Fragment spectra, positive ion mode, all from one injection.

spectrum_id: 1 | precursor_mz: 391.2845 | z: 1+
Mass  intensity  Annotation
355.2635  100  C24H35O2+ (loss of 2 H2O)
159.1170  55  C12H15+
373.2739  41  C24H37O3+ (loss of H2O)
356.2668  33
337.2528  24  C24H33O+ (loss of 3 H2O)
105.0701  23  C8H9+
133.1016  21  C10H13+
145.1016  18  C11H13+
81.0701  17  C6H9+
161.1326  16  C12H17+
147.1172  15  C11H15+
173.1329  14  C13H17+
374.2773  14
199.1488  13  C15H19+ (loss of C9H20O4)
95.0856  13  C7H11+
135.1172  11  C10H15+
213.1643  10  C16H21+ (loss of C8H18O4)
131.0860  10  C10H11+
107.0857  10  C8H11+
319.2422  10  C24H31+ (loss of H8O4)
121.1015  8  C9H13+
109.1014  8  C8H13+
185.1330  8  C14H17+
119.0859  8  C9H11+
391.2846  8  C24H39O4+ (precursor)
160.1203  8
93.0700  7  C7H9+
175.1486  7  C13H19+
//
Composition C24H39O4+; not identified further. Class: Steroids and steroid derivatives. Estimated probability 1.00. Retention 240 s.

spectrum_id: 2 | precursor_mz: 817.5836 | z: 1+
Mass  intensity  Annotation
355.2634  100  C24H35O2+
373.2739  58  C24H37O3+
356.2667  27
159.1169  27  C12H15+
337.2527  17  C24H33O+
374.2772  16
391.2845  13  C24H39O4+
161.1326  12  C12H17+
147.1172  10  C11H15+
145.1015  9  C11H13+
173.1328  8  C13H17+
133.1016  8  C10H13+
105.0701  8  C8H9+
81.0700  7  C6H9+
199.1488  7  C15H19+
213.1642  6  C16H21+
319.2422  6  C24H31+
135.1172  6  C10H15+
95.0856  6  C7H11+
107.0857  5  C8H11+
121.1015  5  C9H13+
131.0860  5  C10H11+
149.1327  5  C11H17+
338.2561  5
109.1014  5  C8H13+
175.1485  4  C13H19+
119.0858  4
193.1230  4
//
Composition C48H81O10+; not identified further. Class: Steroids and steroid derivatives. Estimated probability 1.00. Retention 241 s.
Candidates for C24H40O5 [2M+H]+, with the chance of each: Muricholic acid, CC(CCC(=O)O)C1CCC2C3C(O)C(O)C4CC(O)CCC4(C)C3CCC12C (0.30); something else (0.70)

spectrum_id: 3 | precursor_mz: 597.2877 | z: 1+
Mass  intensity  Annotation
464.2834  100
126.0224  47  C2H8NO3S+
465.2866  32
201.1647  18  C15H21+
208.0644  16  C7H14NO4S+
339.2687  15  C24H35O+
215.1799  12  C16H23+
175.1486  8  C13H19+
161.1327  8  C12H17+
321.2578  8
482.2937  7
149.1329  7  C11H17+
135.1173  7  C10H15+
147.1173  6  C11H15+
189.1645  6  C14H21+
107.0858  5  C8H11+
133.1017  5  C10H13+
121.1016  4  C9H13+
340.2726  4
81.0701  4  C6H9+
466.2829  4
177.1279  4
95.0857  4
288.1263  3
119.0860  3
382.2048  3
202.1681  3
163.1483  3
//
Taurochenodeoxycholic acid 3-sulfate, CC(CCC(=O)NCCS(=O)(=O)O)C1CCC2C3C(O)CC4CC(OS(=O)(=O)O)CCC4(C)C3CCC12C or a close isomer (C26H45NO9S2, [M+NH4]+). Class: Steroids and steroid derivatives. Estimated probability 0.91. Retention 249 s.
Candidates for C26H45NO9S2 [M+NH4]+, with the chance of each: Taurochenodeoxycholic acid 3-sulfate, CC(CCC(=O)NCCS(=O)(=O)O)C1CCC2C3C(O)CC4CC(OS(=O)(=O)O)CCC4(C)C3CCC12C (0.38); Taurochenodeoxycholic acid 7-sulfate, CC(CCC(=O)NCCS(=O)(=O)O)C1CCC2C3C(OS(=O)(=O)O)CC4CC(O)CCC4(C)C3CCC12C (0.12); taurodeoxycholic acid 3-sulfate, CC(CCC(=O)NCCS(=O)(=O)O)C1CCC2C3CCC4CC(OS(=O)(=O)O)CCC4(C)C3CC(O)C12C (0.09); something else (0.41)

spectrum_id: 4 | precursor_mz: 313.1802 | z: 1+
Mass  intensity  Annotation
267.1748  100  C19H23O+ (loss of CH2O2)
211.1124  43  C15H15O+ (loss of C5H10O2)
147.0810  37  C10H11O+ (loss of C10H14O2)
268.1781  23
269.1906  16  C19H25O+ (loss of CO2)
187.1125  15  C13H15O+ (loss of C7H10O2)
209.1332  14  C16H17+ (loss of C4H8O3)
95.0857  14  C7H11+
173.0967  13  C12H13O+ (loss of C8H12O2)
113.9641  12
313.1802  10  C20H25O3+ (precursor)
185.0970  10  C13H13O+ (loss of C7H12O2)
81.0701  10  C6H9+
249.1641  10  C19H21+ (loss of CH2O2 + H2O)
212.1156  10
222.0981  9
67.0547  8  C5H7+
107.0858  8  C8H11+
69.0703  7  C5H9+
197.0969  7  C14H13O+ (loss of C6H12O2)
213.0932  7
295.2272  6
119.0859  6  C9H11+ (loss of C11H14O3)
297.1853  6
234.1074  6
71.0859  6  C5H11+
145.1017  6  C11H13+ (loss of C9H12O3)
85.0650  5  C5H9O+
//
Composition C20H25O3+; not identified further. Estimated probability 1.00. Retention 252 s.

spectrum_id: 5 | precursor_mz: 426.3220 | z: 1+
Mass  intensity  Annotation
355.2637  100  C24H35O2+ (loss of H9NO3)
373.2742  30  C24H37O3+ (loss of 2 H2O + NH3)
356.2670  30
374.2775  9
213.1644  7  C16H21+
337.2530  7  C24H33O+ (loss of H11NO4)
245.1539  6
159.1171  6  C12H15+
319.2425  5
199.1490  5  C15H19+
145.1016  4  C11H13+
147.1173  4  C11H15+
227.1433  3  C16H19O+ (loss of C8H25NO4)
107.0858  3  C8H11+
119.0859  3  C9H11+
227.1797  3  C17H23+ (loss of C7H21NO5)
161.1326  3  C12H17+
133.1017  3  C10H13+
209.1331  3  C16H17+
81.0701  3  C6H9+
105.0701  3  C8H9+
241.1953  3
357.2700  2
95.0856  2  C7H11+
185.1331  2  C14H17+
259.1696  2
247.1696  2
173.1331  2  C13H17+
//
[M+NH4]+, C24H40O5, CC(CCC(=O)O)C1CCC2C3C(O)CC4CC(O)CCC4(C)C3CC(O)C12C, cholic acid [level 2]. Compound class: Steroids and steroid derivatives. Retention 257 s.

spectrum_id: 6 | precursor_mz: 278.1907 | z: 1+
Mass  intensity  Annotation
278.1908  100  C20H24N+ (precursor)
233.1329  43  C18H17+ (loss of C2H7N)
91.0544  41  C7H7+ benzyl/tropylium
105.0702  35  C8H9+ (loss of C12H15N)
117.0702  31  C9H9+ (loss of C11H15N)
191.0862  15  C15H11+ (loss of C5H13N)
84.0810  10  C5H10N+ (loss of C15H14)
234.1361  10
155.0859  9  C12H11+ (loss of C8H13N)
218.1094  7  C17H14+•
205.1019  7  C16H13+ (*C=C1c2ccccc2CCc2ccccc21)
58.0657  4  C3H8N+ dimethyliminium
92.0578  4
129.0702  3  C10H9+ (loss of C10H15N)
106.0736  3
179.0863  3  C14H11+ (loss of C6H13N)
118.0735  3
178.0782  3
204.0941  2
192.0887  2
81.0701  2
95.0857  2
141.0705  2  C11H9+ (loss of C9H15N)
149.0964  2
67.0546  1
219.1124  1
193.1022  1  C15H13+ (loss of C5H11N)
149.0235  1
//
Level 2: Amitriptyline | C20H23N | [M+H]+ | CN(C)CCC=C1c2ccccc2CCc2ccccc21. (Dibenzocycloheptenes). Retention 257 s.

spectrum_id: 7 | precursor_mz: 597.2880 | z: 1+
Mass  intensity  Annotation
464.2834  100
126.0224  46  C2H8NO3S+
465.2865  31
201.1646  17  C15H21+
208.0644  16  C7H14NO4S+
215.1798  15  C16H23+
339.2686  14  C24H35O+
175.1487  10  C13H19+
161.1326  9  C12H17+
321.2581  8
482.2943  7
147.1172  7  C11H15+
189.1645  7  C14H21+
149.1327  6  C11H17+
126.0554  6  C6H8NO2+
135.1174  6  C10H15+
107.0858  5  C8H11+
133.1018  5  C10H13+
121.1017  5  C9H13+
159.1172  4  C12H15+
81.0701  4
340.2715  4
109.1015  4
466.2856  4
95.0856  4
204.0874  4
288.1269  4
177.1277  3
//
Taurochenodeoxycholic acid 3-sulfate, CC(CCC(=O)NCCS(=O)(=O)O)C1CCC2C3C(O)CC4CC(OS(=O)(=O)O)CCC4(C)C3CCC12C or a close isomer (C26H45NO9S2, [M+NH4]+). Class: Steroids and steroid derivatives. Estimated probability 0.91. Retention 260 s.
Candidates for C26H45NO9S2 [M+NH4]+, with the chance of each: Taurochenodeoxycholic acid 3-sulfate, CC(CCC(=O)NCCS(=O)(=O)O)C1CCC2C3C(O)CC4CC(OS(=O)(=O)O)CCC4(C)C3CCC12C (0.38); Taurochenodeoxycholic acid 7-sulfate, CC(CCC(=O)NCCS(=O)(=O)O)C1CCC2C3C(OS(=O)(=O)O)CC4CC(O)CCC4(C)C3CCC12C (0.12); taurodeoxycholic acid 3-sulfate, CC(CCC(=O)NCCS(=O)(=O)O)C1CCC2C3CCC4CC(OS(=O)(=O)O)CCC4(C)C3CC(O)C12C (0.09); something else (0.41)

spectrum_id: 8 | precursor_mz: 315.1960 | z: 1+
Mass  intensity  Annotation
315.1959  100  C20H27O3+ (precursor)
269.1905  65  C19H25O+ (loss of CH2O2)
187.1124  40  C13H15O+ (loss of C7H12O2)
147.0811  39  C10H11O+ (loss of C10H16O2)
251.1798  32  C19H23+ (loss of CH2O2 + H2O)
253.1952  30  C19H25+ (loss of CH2O3)
95.0856  30  C7H11+
107.0858  27  C8H11+
271.2055  24  C19H27O+ (loss of CO2)
60.0449  23
297.1855  20  C20H25O2+ (loss of H2O)
145.1017  20  C11H13+ (loss of C9H14O3)
149.0964  19  C10H13O+ (loss of C10H14O2)
159.1172  19  C12H15+ (loss of C8H12O3)
81.0701  19  C6H9+
211.1486  17  C16H19+ (loss of C4H8O3)
109.1017  17  C8H13+
147.1174  17  C11H15+ (loss of C9H12O3)
121.1016  16  C9H13+ (loss of C11H14O3)
227.1432  16  C16H19O+ (loss of C4H8O2)
213.1278  16  C15H17O+ (loss of C5H10O2)
267.1594  15
241.1956  15  C18H25+ (loss of C2H2O3)
209.1333  13  C16H17+ (loss of C4H10O3)
69.0703  13  C5H9+
175.1123  12  C12H15O+ (loss of C8H12O2)
299.2008  12
93.0701  12  C7H9+
//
Composition C20H27O3+; not identified further. Estimated probability 1.00. Retention 265 s.
Candidates for C20H26O3 [M+H]+, with the chance of each: CC(C)c1ccc2c(c1)C(=O)CC1C(C)(C(=O)O)CCCC21C (0.43); 12-Oxograndiflorenic acid, C=C1CC23CCC4C(C)(C(=O)O)CCCC4(C)C2=CC(=O)C1C3 (0.16); CC(C)c1ccc2c(c1)CC(=O)C1C(C)(C(=O)O)CCCC21C (0.03); something else (0.38)

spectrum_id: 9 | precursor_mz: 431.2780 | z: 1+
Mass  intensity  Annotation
431.2772  100  C24H40NaO5+ (precursor)
413.2667  15  C24H38NaO4+ (loss of H2O)
355.2634  11  C24H35O2+ (loss of H5NaO3)
414.3019  11
95.0857  10  C7H11+
107.0859  9  C8H11+
81.0702  8  C6H9+
109.1016  8  C8H13+
121.1016  7  C9H13+
159.1171  7  C12H15+
135.1172  6  C10H15+
76.0396  6
67.0547  6  C5H7+
145.1016  6  C11H13+
131.0862  5  C10H11+
133.1018  5  C10H13+
119.0860  5  C9H11+
147.1172  5  C11H15+
161.1328  5  C12H17+
339.2690  5  C24H35O+ (loss of H5NaO4)
215.1795  4  C16H23+
227.1799  4  C17H23+
211.1489  4  C16H19+
173.1331  4  C13H17+
93.0701  4  C7H9+
239.1793  4
105.0702  4  C8H9+
85.0651  3  C5H9O+
//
cholic acid, CC(CCC(=O)O)C1CCC2C3C(O)CC4CC(O)CCC4(C)C3CC(O)C12C or a close isomer (C24H40O5, [M+Na]+). Class: Steroids and steroid derivatives. Estimated probability 0.93. Retention 265 s.
Candidates for C24H40O5 [M+Na]+, with the chance of each: cholic acid, CC(CCC(=O)O)C1CCC2C3C(O)CC4CC(O)CCC4(C)C3CC(O)C12C (0.30); 3alpha,11beta,12beta-Trihydroxy-5beta-cholan-24-oic Acid, CC(CCC(=O)O)C1CCC2C3CCC4CC(O)CCC4(C)C3C(O)C(O)C12C (0.12); 1,3,12-Trihydroxycholan-24-oic acid, CC(CCC(=O)O)C1CCC2C3CCC4CC(O)CC(O)C4(C)C3CC(O)C12C (0.07); 3alpha,12alpha,15alpha-Trihydroxy-5beta-cholan-24-oic Acid, CC(CCC(=O)O)C1CC(O)C2C3CCC4CC(O)CCC4(C)C3CC(O)C12C (0.07); Cygnocholic acid, CC(CCC(=O)O)C1CC(O)C2C3C(O)CC4CC(O)CCC4(C)C3CCC12C (0.06); something else (0.38)

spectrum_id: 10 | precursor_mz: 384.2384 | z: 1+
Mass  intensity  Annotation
167.1070  100  C10H15O2+
107.0858  45  C8H11+
345.2188  25
95.0857  24  C7H11+
109.1016  23  C8H13+
81.0701  18  C6H9+
331.1906  17  C20H27O4+ (loss of 2 H2O + NH3)
149.0966  17  C10H13O+
303.1956  15  C19H27O3+ (loss of CH7NO3)
296.2947  15
121.1015  14  C9H13+
105.0701  14  C8H9+
168.1104  13
321.2067  13  C19H29O4+ (loss of CH5NO2)
72.0811  13
83.0857  12  C6H11+
133.1018  11  C10H13+
367.3680  10
107.0495  9  C7H7O+
85.0286  9  C4H5O2+
131.0862  9  C10H11+
93.0700  9  C7H9+
99.0807  9  C6H11O+
69.0703  9  C5H9+
123.1174  8  C9H15+
79.0546  8  C6H7+
147.1174  8  C11H15+
163.0759  8  C10H11O2+
//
C20H34NO6+; most likely C20H30O6 as [M+NH4]+. No structure assigned. Estimated probability 0.96. Retention 266 s.

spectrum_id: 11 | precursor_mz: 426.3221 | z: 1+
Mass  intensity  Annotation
355.2637  100  C24H35O2+ (loss of H9NO3)
373.2741  33  C24H37O3+ (loss of 2 H2O + NH3)
356.2670  30
85.0286  11
374.2776  10
149.0965  10
337.2531  8  C24H33O+ (loss of H11NO4)
213.1644  7  C16H21+
159.1171  7  C12H15+
245.1540  7
189.1281  6
95.0857  5  C7H11+
145.1017  5  C11H13+
81.0701  5  C6H9+
199.1490  5  C15H19+
319.2426  5
147.1174  5  C11H15+
107.0858  5  C8H11+
227.1434  4  C16H19O+ (loss of C8H25NO4)
247.1696  4
119.0859  4  C9H11+
209.1331  3  C16H17+
105.0701  3  C8H9+
133.1018  3  C10H13+
227.1795  3  C17H23+ (loss of C7H21NO5)
121.1016  3  C9H13+
161.1327  3  C12H17+
109.1016  3
//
Putatively cholic acid (C24H40O5, [M+NH4]+): OC1CCC2(C)C(C1)CC(O)C1C2CC(O)C2(C)C(C(C)CCC(=O)O)CCC12. Class: Steroids and steroid derivatives. Retention 267 s.

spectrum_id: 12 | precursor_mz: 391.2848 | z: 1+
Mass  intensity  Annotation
355.2636  100  C24H35O2+ (loss of 2 H2O)
327.2686  61  C23H35O+ (loss of CH2O2 + H2O)
373.2741  51  C24H37O3+ (loss of H2O)
309.2580  49  C23H33+ (loss of CH6O4)
337.2530  37  C24H33O+ (loss of 3 H2O)
215.1797  32  C16H23+ (loss of C8H16O4)
147.1173  32  C11H15+
161.1326  32  C12H17+
356.2671  29
159.1171  23  C12H15+
145.1016  20  C11H13+
107.0858  19  C8H11+
201.1646  18  C15H21+ (loss of C9H18O4)
199.1490  18  C15H19+ (loss of C9H20O4)
121.1016  17  C9H13+
95.0857  17  C7H11+
328.2719  17
133.1017  16  C10H13+
374.2774  16
213.1644  15  C16H21+ (loss of C8H18O4)
319.2425  15  C24H31+ (loss of H8O4)
149.1328  15  C11H17+
135.1173  15  C10H15+
81.0701  15
109.1015  14  C8H13+
310.2614  14
119.0859  13  C9H11+
356.2950  13
//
Level 2: 12-Ketolithocholic acid | C24H38O4 | [M+H]+ | CC(CCC(=O)O)C1CCC2C3CCC4CC(O)CCC4(C)C3CC(=O)C12C. (Lipids and lipid-like molecules / Steroids and steroid derivatives). Retention 269 s.

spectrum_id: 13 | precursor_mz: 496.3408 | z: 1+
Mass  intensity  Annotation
184.0740  100  C5H15NO4P+
104.1072  62  C5H14NO+
86.0966  17  C5H12N+
124.0431  8
496.3403  8  C24H51NO7P+ (precursor)
462.3047  7
165.0915  6  C10H13O2+
125.0003  6  C2H6O4P+
185.0774  5
81.0702  5  C6H9+
149.0964  5  C10H13O+
60.0813  5  C3H10N+
95.0857  4  C7H11+
126.0223  4
339.2682  4
478.3287  4
105.1106  4
456.1511  3
189.1283  3
121.1017  3
109.1016  3
107.0857  3
93.0700  2
119.0859  2
337.2534  2
313.2744  2
//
Fragments are those of a lysophosphatidylcholine. Mass fits LPC 16:0, C24H50NO7P, as [M+H]+. Retention 271 s.

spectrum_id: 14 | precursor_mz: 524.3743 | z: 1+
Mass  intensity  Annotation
184.0740  100  C5H15NO4P+
104.1072  86  C5H14NO+
75.0266  24
86.0966  18  C5H12N+
126.0224  10
197.0816  9  C10H13O4+
524.3728  9  C26H55NO7P+ (precursor)
95.0856  8  C7H11+
109.1015  6  C8H13+
125.0002  6  C2H6O4P+
185.0772  6
92.0529  5
81.0701  5  C6H9+
60.0813  5  C3H10N+
470.3449  5
105.1106  5
159.1171  5  C12H15+
145.1017  5  C11H13+
121.1016  5  C9H13+
165.0910  4  C10H13O2+
341.3050  4  C21H41O3+ (loss of C5H14NO4P)
107.0858  4  C8H11+
147.1172  4  C11H15+
133.1019  4
161.1326  4
135.1174  3
506.3632  3
123.1172  3
//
[M+H]+ of LPC 18:0, C26H54NO7P (rule-based lipid annotation). Retention 276 s.

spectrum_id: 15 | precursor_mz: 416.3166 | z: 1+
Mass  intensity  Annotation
357.2791  100  C24H37O2+ (loss of C2H5NO)
135.1173  38  C10H15+
358.2826  31
147.1172  23  C11H15+
161.1326  22  C12H17+
109.1015  19  C8H13+
121.1015  18  C9H13+
149.1328  18  C11H17+
95.0856  18  C7H11+
81.0701  17  C6H9+
339.2687  15  C24H35O+ (loss of C2H7NO2)
175.1487  14  C13H19+
107.0857  12  C8H11+
133.1016  12  C10H13+
93.0700  10  C7H9+
201.1644  9  C15H21+
163.1483  9  C12H19+
261.1852  9  C17H25O2+ (loss of C9H17NO)
119.0859  8  C9H11+
215.1797  8  C16H23+
105.0701  7  C8H9+
159.1169  7  C12H15+
221.1538  7  C14H21O2+ (loss of C12H21NO)
123.1172  7  C9H15+
321.2576  7  C24H33+ (loss of C2H9NO3)
195.1387  7  C12H19O2+
229.1951  6  C17H25+ (loss of C9H17NO3)
189.1646  6  C14H21+
//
Composition C26H42NO3+; not identified further. Class: Steroids and steroid derivatives. Estimated probability 0.96. Retention 278 s.

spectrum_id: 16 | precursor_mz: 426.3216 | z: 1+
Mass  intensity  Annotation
355.2636  100  C24H35O2+ (loss of H9NO3)
149.0965  87  C10H13O+
85.0286  85  C4H5O2+
285.2426  54  C17H33O3+ (loss of C7H11NO2)
189.1280  50  C13H17O+
373.2744  33  C24H37O3+ (loss of 2 H2O + NH3)
356.2669  31
95.0856  16  C7H11+
81.0701  14  C6H9+
109.1015  13  C8H13+
175.1120  12  C12H15O+
374.2774  10
286.2462  10
71.0858  9  C5H11+
123.1171  9  C9H15+
60.0813  9  C3H10N+
57.0704  9  C4H9+
159.1171  9  C12H15+
337.2528  8  C24H33O+ (loss of H11NO4)
97.1014  8  C7H13+
69.0703  8  C5H9+
107.0859  8  C8H11+
203.1437  8  C14H19O+
245.1534  7
83.0857  7  C6H11+
213.1642  7  C16H21+
121.1016  7  C9H13+
150.0998  6
//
Level 3: CAR 17:2;O | C24H43NO5 | [M+H]+. The places of the oxygens and of any double bond are not determined. Retention 279 s.

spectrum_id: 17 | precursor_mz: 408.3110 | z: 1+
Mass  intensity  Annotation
309.2579  100  C23H33+ (loss of CH9NO4)
355.2635  72  C24H35O2+ (loss of 2 H2O + NH3)
373.2740  67  C24H37O3+ (loss of H2O + NH3)
145.1016  43  C11H13+
310.2613  28
337.2528  25  C24H33O+ (loss of H9NO3)
356.2668  21
374.2773  20
391.2846  16  C24H39O4+ (loss of NH3)
149.1328  16  C11H17+
215.1796  12  C16H23+ (loss of C8H19NO4)
201.1645  8  C15H21+
199.1489  8  C15H19+
338.2562  7
319.2423  7
213.1643  7  C16H21+ (loss of C8H21NO4)
107.0857  7  C8H11+
147.1172  7  C11H15+
109.1014  6  C8H13+
245.1537  6
95.0856  6  C7H11+
161.1325  6  C12H17+
159.1169  5  C12H15+
227.1796  5
81.0701  5  C6H9+
146.1049  5
392.2880  5
121.1015  5  C9H13+
//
[M+NH4]+ of C24H38O4. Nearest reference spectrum 12-Ketolithocholic acid, CC(CCC(=O)O)C1CCC2C3CCC4CC(O)CCC4(C)C3CC(=O)C12C; the fit is partial, so an isomer is as likely. Compound class: Steroids and steroid derivatives. Retention 281 s.

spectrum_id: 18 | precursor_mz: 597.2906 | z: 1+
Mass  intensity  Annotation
464.2833  100
126.0224  49  C2H8NO3S+
465.2864  32
201.1646  17  C15H21+
339.2683  14  C24H35O+
208.0642  14  C7H14NO4S+
215.1798  13  C16H23+
135.1173  9  C10H15+
149.1327  9  C11H17+
161.1325  8  C12H17+
482.2935  8
175.1485  8  C13H19+
147.1174  7  C11H15+
321.2584  7
81.0700  6  C6H9+
189.1643  6  C14H21+
165.0912  5  C10H13O2+
107.0858  5  C8H11+
109.1015  5  C8H13+
177.1279  5  C12H17O+
133.1018  5  C10H13+
95.0857  5  C7H11+
159.1171  4  C12H15+
93.0700  4  C7H9+
180.1022  4  C10H14NO2+
121.1016  4  C9H13+
466.2844  4  C22H44NO7S+ (loss of C4H5NO2S)
340.2722  4
//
Taurochenodeoxycholic acid 3-sulfate, CC(CCC(=O)NCCS(=O)(=O)O)C1CCC2C3C(O)CC4CC(OS(=O)(=O)O)CCC4(C)C3CCC12C or a close isomer (C26H45NO9S2, [M+NH4]+). Class: Steroids and steroid derivatives. Estimated probability 0.91. Retention 282 s.
Candidates for C26H45NO9S2 [M+NH4]+, with the chance of each: Taurochenodeoxycholic acid 3-sulfate, CC(CCC(=O)NCCS(=O)(=O)O)C1CCC2C3C(O)CC4CC(OS(=O)(=O)O)CCC4(C)C3CCC12C (0.38); Taurochenodeoxycholic acid 7-sulfate, CC(CCC(=O)NCCS(=O)(=O)O)C1CCC2C3C(OS(=O)(=O)O)CC4CC(O)CCC4(C)C3CCC12C (0.12); taurodeoxycholic acid 3-sulfate, CC(CCC(=O)NCCS(=O)(=O)O)C1CCC2C3CCC4CC(OS(=O)(=O)O)CCC4(C)C3CC(O)C12C (0.09); something else (0.41)

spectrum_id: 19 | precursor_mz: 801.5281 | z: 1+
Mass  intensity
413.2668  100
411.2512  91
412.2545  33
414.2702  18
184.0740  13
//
Unknown. Retention 287 s.

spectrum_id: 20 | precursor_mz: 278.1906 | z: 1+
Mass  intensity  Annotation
278.1906  100  C20H24N+ (precursor)
233.1328  37  C18H17+ (loss of C2H7N)
91.0543  34  C7H7+ benzyl/tropylium
117.0702  28  C9H9+ (loss of C11H15N)
105.0702  27  C8H9+ (loss of C12H15N)
191.0861  13  C15H11+ (loss of C5H13N)
155.0859  10  C12H11+ (loss of C8H13N)
234.1359  9
84.0810  9  C5H10N+ (loss of C15H14)
218.1094  7  C17H14+•
81.0701  5
95.0857  5
58.0657  4  C3H8N+ dimethyliminium
129.0704  4  C10H9+ (loss of C10H15N)
205.1018  4  C16H13+ (*C=C1c2ccccc2CCc2ccccc21)
109.1014  4
149.0239  3
67.0546  3
106.0735  3
204.0938  3
92.0576  2
179.0858  2  C14H11+ (loss of C6H13N)
192.0897  2
118.0735  2
93.0700  2
156.0892  2
57.0704  2
219.1129  2
//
Neutral formula C20H23N ([M+H]+); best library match Amitriptyline, SMILES C(CC=C1c2ccccc2CCc2ccccc21)N(C)C. No standard was run, so an isomer is possible. Compound class: Benzenoids / Dibenzocycloheptenes. Retention 287 s.

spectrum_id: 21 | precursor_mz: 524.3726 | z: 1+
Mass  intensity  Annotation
184.0740  100  C5H15NO4P+
104.1072  82  C5H14NO+
86.0966  21  C5H12N+
165.0913  12  C10H13O2+
126.0224  9
524.3732  8  C26H55NO7P+ (precursor)
125.0003  6  C2H6O4P+
461.1983  6
185.0774  5
60.0813  5  C3H10N+
105.1106  5
506.3624  4
341.3053  4
95.0857  3
81.0701  3
205.1225  3
109.1014  2
//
Fragments are those of a lysophosphatidylcholine. Mass fits LPC 18:0, C26H54NO7P, as [M+H]+. Retention 288 s.

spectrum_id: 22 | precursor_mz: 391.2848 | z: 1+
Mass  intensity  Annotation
309.2581  100  C23H33+ (loss of CH6O4)
355.2636  70  C24H35O2+ (loss of 2 H2O)
145.1017  55  C11H13+
373.2741  27  C24H37O3+ (loss of H2O)
310.2614  27
337.2530  24  C24H33O+ (loss of 3 H2O)
149.1329  22  C11H17+
356.2670  20
215.1798  16  C16H23+ (loss of C8H16O4)
147.1173  14  C11H15+
199.1490  14  C15H19+ (loss of C9H20O4)
159.1170  13  C12H15+
201.1646  13  C15H21+ (loss of C9H18O4)
213.1644  12  C16H21+ (loss of C8H18O4)
107.0858  11  C8H11+
109.1015  11  C8H13+
81.0701  10  C6H9+
161.1327  10  C12H17+
95.0857  10  C7H11+
319.2425  9  C24H31+ (loss of H8O4)
121.1016  9  C9H13+
133.1017  9  C10H13+
105.0701  9  C8H9+
227.1797  8  C17H23+ (loss of C7H16O4)
119.0860  8  C9H11+
374.2772  8
327.2689  8  C23H35O+ (loss of CH2O2 + H2O)
146.1050  8
//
C24H38O4, seen as [M+H]+. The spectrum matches 12-Ketolithocholic acid, CC(CCC(=O)O)C1CCC2C3CCC4CC(O)CCC4(C)C3CC(=O)C12C (MSI level 2). Belongs to Steroids and steroid derivatives. Retention 290 s.

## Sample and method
Sample origin: Mus musculus
Mass spectrometer: Q-Exactive
Genotype: Apoe knockout
Material: feces
Study: ApoEKO IHC mousegut
Repository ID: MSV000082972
